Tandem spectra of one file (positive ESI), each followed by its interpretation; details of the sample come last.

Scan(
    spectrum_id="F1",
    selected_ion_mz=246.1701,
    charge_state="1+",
    msms=[(246.1706, 100, "C12H24NO4+ precursor"), (228.1599, 38, "C12H22NO3+ loss of H2O"), (210.1490, 14, "C12H20NO2+ loss of 2 H2O"), (178.1230, 10, "C11H16NO+ loss of CH8O3"), (214.1445, 8, "C11H20NO3+ loss of CH4O"), (196.1336, 6, "C11H18NO2+ loss of CH6O2"), (188.0713, 5), (161.0963, 5, "C11H13O+ loss of CH11NO3"), (94.0653, 5, "C6H8N+ loss of C6H16O4"), (140.0707, 5), (114.0913, 3, "C6H12NO+ loss of C6H12O3"), (123.0809, 3, "C8H11O+ loss of C4H13NO3"), (168.0658, 2), (228.1236, 2), (93.0701, 2, "C7H9+ loss of C5H15NO4"), (200.0376, 2), (107.0854, 2, "C8H11+ loss of C4H13NO4"), (142.0870, 2, "C7H12NO2+ loss of C5H12O2"), (105.0705, 2, "C8H9+ loss of C4H15NO4"), (182.0810, 2), (85.0650, 2, "C5H9O+ loss of C7H15NO3"), (133.1016, 2, "C10H13+ loss of C2H11NO4"), (211.0602, 2), (139.0760, 2), (110.0596, 2, "C6H8NO+ loss of C6H16O3"), (169.0510, 2), (125.0600, 2, "C7H9O2+ loss of C5H15NO2"), (223.0357, 2)]
)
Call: The ion is C12H24NO4+. RT 2.5 min.

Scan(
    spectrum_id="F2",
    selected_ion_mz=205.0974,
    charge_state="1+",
    msms=[(188.0708, 100, "C11H10NO2+ loss of NH3"), (146.0602, 76, "C9H8NO+ loss of C2H5NO"), (144.0809, 12, "C10H10N+ loss of CH3NO2"), (118.0652, 10, "C8H8N+ loss of C3H5NO2"), (159.0920, 8, "C10H11N2+ loss of CH2O2"), (170.0604, 5, "C11H8NO+ loss of H2O + NH3"), (132.0809, 4, "C9H10N+ loss of C2H3NO2"), (205.0986, 4, "C11H13N2O2+ precursor"), (160.0757, 1, "C10H10NO+ loss of CH3NO"), (163.9407, 1), (143.0731, 1)]
)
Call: [M+H]+, C11H12N2O2, NC(Cc1c[nH]c2ccccc12)C(=O)O, Tryptophan [level 2] Ambiguous: O=C(O)CNCc1c[nH]c2ccccc12 fits too. Class: Indoles and derivatives. RT 2.5 min.

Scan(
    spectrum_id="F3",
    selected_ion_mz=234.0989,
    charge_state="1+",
    msms=[(234.0980, 100, "C10H12N5O2+ precursor"), (188.0932, 79, "C9H10N5+ loss of CH2O2"), (216.0882, 69, "C10H10N5O+ loss of H2O"), (136.0619, 39, "C5H6N5+ loss of C5H6O2"), (99.0442, 12, "C5H7O2+ loss of C5H5N5"), (171.0668, 7, "C9H7N4+ loss of CH5NO2"), (141.0544, 6), (199.0975, 4), (174.0577, 3), (139.0751, 3), (202.1225, 3), (95.0853, 3), (125.0961, 2), (174.1273, 2), (111.0805, 2), (217.1076, 1), (93.0696, 1), (98.0597, 1), (173.0816, 1), (97.0646, 1), (202.1429, 1), (121.0644, 1), (161.0827, 1), (122.0272, 1)]
)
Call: C10H12N5O2+; most likely C10H11N5O2 as [M+H]+. No structure assigned. RT 2.5 min.
Candidates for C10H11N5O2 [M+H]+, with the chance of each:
- 2-methyl-4-(7H-purin-6-ylamino)but-2-enoic acid, CC(=CCNc1ncnc2nc[nH]c12)C(=O)O (in silico) 0.13
- other 0.87

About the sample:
Sample origin: Pseudo-nitzschia delicatissima
Acquired on: Q-Exactive
This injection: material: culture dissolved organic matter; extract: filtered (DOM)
Study: Pseudonitzschia Metabolomes
Repository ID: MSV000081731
